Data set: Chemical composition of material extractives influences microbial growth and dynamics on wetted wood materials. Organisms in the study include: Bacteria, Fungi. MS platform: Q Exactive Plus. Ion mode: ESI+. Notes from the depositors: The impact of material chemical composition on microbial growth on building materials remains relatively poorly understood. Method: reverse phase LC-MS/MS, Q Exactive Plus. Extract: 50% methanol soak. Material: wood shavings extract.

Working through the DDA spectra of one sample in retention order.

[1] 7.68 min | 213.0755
81.033 : 9 "C5H5O+", 84.960 : 19, 131.930 : 11, 140.047 : 5
154.967 : 15, 163.039 : 52 "C9H7O3+ loss of CH6O2", 165.055 : 10 "C9H9O3+ loss of CH4O2", 167.070 : 100 "C9H11O3+ loss of CH2O2"
168.073 : 10, 195.066 : 5 "C10H11O4+ loss of H2O"
Assignment: Ion C10H13O5+, likely [M+H]+ of C10H12O5; structure open. Confidence 0.95.
Structure candidates for C10H12O5 [M+H]+, most likely first: Danielone, COc1cc(C(=O)CO)cc(OC)c1O, p=15% | COc1cc(CC(=O)O)cc(OC)c1O, p=4% | not listed, p=81%

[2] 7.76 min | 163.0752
55.054 : 24 "C4H7+", 57.070 : 36, 84.960 : 29, 89.059 : 48
105.033 : 100 "C7H5O+ loss of C3H6O", 121.065 : 25 "C8H9O+ loss of C2H2O", 131.049 : 26 "C9H7O+ loss of CH4O", 135.044 : 17 "C8H7O2+ loss of C2H4"
145.064 : 26 "C10H9O+ loss of H2O", 163.075 : 86 "C10H11O2+ (precursor)"
Assignment: The ion is C10H11O2+. Confidence 1.00.
Structure candidates for C10H10O2 [M+H]+, most likely first: Benzoylacetone, CC(=O)CC(=O)c1ccccc1, p=35% | not listed, p=65%

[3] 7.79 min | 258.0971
107.049 : 95 "C7H7O+", 133.064 : 21 "C9H9O+", 161.059 : 100 "C10H9O2+ loss of CH7NO4", 162.063 : 4
177.054 : 46 "C10H9O3+ loss of CH7NO3", 187.039 : 6 "C11H7O3+ loss of H9NO3", 195.065 : 13 "C10H11O4+ loss of CH5NO2", 205.049 : 80 "C11H9O4+ loss of 2 H2O + NH3"
223.060 : 4, 229.097 : 15
Assignment: Ion C11H16NO6+, likely [M+NH4]+ of C11H12O6; structure open. Confidence 0.99.
Structure candidates for C11H12O6 [M+NH4]+, most likely first: Eucomic acid, O=C(O)CC(O)(Cc1ccc(O)cc1)C(=O)O, p=33% | not listed, p=67%

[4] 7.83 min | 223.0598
97.969 : 3, 113.964 : 7, 133.065 : 12 "C9H9O+ loss of C2H2O4", 137.964 : 3
141.959 : 8, 149.023 : 100 "C8H5O3+ loss of C3H6O2", 150.027 : 5, 161.060 : 15 "C10H9O2+ loss of CH2O3"
177.055 : 10 "C10H9O3+ loss of CH2O2", 205.050 : 3
Assignment: Ion C11H11O5+, likely [M+H]+ of C11H10O5; structure open. Confidence 0.98.
Structure candidates for C11H10O5 [M+H]+, most likely first: 2-Succinylbenzoate, O=C(O)CCC(=O)c1ccccc1C(=O)O, p=18% | not listed, p=82%

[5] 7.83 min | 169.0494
95.049 : 8 "C6H7O+ loss of C2H2O3", 123.044 : 64 "C7H7O2+ loss of CH2O2", 124.047 : 4, 126.031 : 21
128.951 : 4, 139.039 : 41 "C7H7O3+ loss of CH2O", 140.042 : 3, 141.055 : 20 "C7H9O3+ loss of CO"
154.026 : 6, 169.049 : 100 "C8H9O4+ (precursor)"
Assignment: Ion C8H9O4+, likely [M+H]+ of C8H8O4; structure open. Confidence 0.97.

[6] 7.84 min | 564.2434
137.060 : 29 "C8H9O2+", 149.059 : 12 "C9H9O2+", 161.060 : 5 "C10H9O2+", 167.070 : 22 "C9H11O3+"
191.071 : 5 "C11H11O3+", 221.060 : 6 "C15H9O2+", 271.096 : 100 "C16H15O4+", 272.099 : 8
297.111 : 8 "C18H17O4+", 327.121 : 5 "C19H19O5+"
Assignment: Ion C28H38NO11+, likely [M+NH4]+ of C28H34O11; structure open. Confidence 0.96.

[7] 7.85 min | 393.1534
73.028 : 15 "C3H5O2+", 125.060 : 84 "C7H9O2+", 136.062 : 6, 137.060 : 9 "C8H9O2+"
149.024 : 27 "C8H5O3+", 150.026 : 15, 151.039 : 100 "C8H7O3+", 179.070 : 59 "C10H11O3+"
197.081 : 47 "C10H13O4+", 231.077 : 23
Assignment: The ion is C20H25O8+. Class: Organooxygen compounds. Confidence 1.00.

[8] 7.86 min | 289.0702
107.049 : 5 "C7H7O+", 119.085 : 17, 137.060 : 9 "C8H9O2+", 155.034 : 8 "C7H7O4+"
210.063 : 9, 225.955 : 4, 243.065 : 100 "C14H11O4+ loss of CH2O2", 244.069 : 12
271.059 : 20 "C15H11O5+ loss of H2O", 289.070 : 14 "C15H13O6+ (precursor)"
Assignment: Ion C15H13O6+, likely [M+H]+ of C15H12O6; structure open. Confidence 0.98.
Structure candidates for C15H12O6 [M+H]+, most likely first: Dihydrokaempferol, O=C1c2c(O)cc(O)cc2OC(c2ccc(O)cc2)C1O, p=7% | Maesopsin, O=C1c2c(O)cc(O)cc2OC1(O)Cc1ccc(O)cc1, p=5% | not listed, p=88%

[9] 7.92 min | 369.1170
80.046 : 5, 81.033 : 7 "C5H5O+", 111.863 : 5, 119.049 : 11 "C8H7O+"
134.847 : 5, 137.060 : 30 "C8H9O2+", 147.044 : 30 "C9H7O2+", 175.039 : 68 "C10H7O3+"
207.065 : 100 "C11H11O4+", 250.897 : 6
Assignment: The ion is C17H21O9+. Class: Cinnamic acids and derivatives. Confidence 1.00.

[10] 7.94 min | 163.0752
55.054 : 8 "C4H7+", 57.070 : 12, 89.060 : 16, 105.033 : 33 "C7H5O+ loss of C3H6O"
117.070 : 12 "C9H9+ loss of CH2O2", 121.065 : 8 "C8H9O+ loss of C2H2O", 131.049 : 16 "C9H7O+ loss of CH4O", 145.065 : 100 "C10H9O+ loss of H2O"
146.068 : 12, 163.075 : 34 "C10H11O2+ (precursor)"
Assignment: Ion C10H11O2+, likely [M+H]+ of C10H10O2; structure open. Confidence 0.93.
Structure candidates for C10H10O2 [M+H]+, most likely first: Benzoylacetone, CC(=O)CC(=O)c1ccccc1, p=35% | 3-methoxy-2,3-dihydroinden-1-one, COC1CC(=O)c2ccccc21, p=4% | not listed, p=61%

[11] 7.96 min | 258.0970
107.049 : 100 "C7H7O+", 133.065 : 17 "C9H9O+", 161.059 : 92 "C10H9O2+ loss of CH7NO4", 169.065 : 8
177.054 : 47 "C10H9O3+ loss of CH7NO3", 195.065 : 12 "C10H11O4+ loss of CH5NO2", 205.049 : 69 "C11H9O4+ loss of 2 H2O + NH3", 211.075 : 38
212.079 : 9, 239.069 : 12
Assignment: Ion C11H16NO6+, likely [M+NH4]+ of C11H12O6; structure open. Confidence 0.96.
Structure candidates for C11H12O6 [M+NH4]+, most likely first: Eucomic acid, O=C(O)CC(O)(Cc1ccc(O)cc1)C(=O)O, p=32% | not listed, p=68%

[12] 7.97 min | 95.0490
51.930 : 7, 60.090 : 8, 67.054 : 62 "C5H7+ loss of CO", 77.038 : 16 "C6H5+ loss of H2O"
82.014 : 10, 95.049 : 100 "C6H7O+ (precursor)"
Assignment: The ion is C6H7O+. Confidence 0.98.
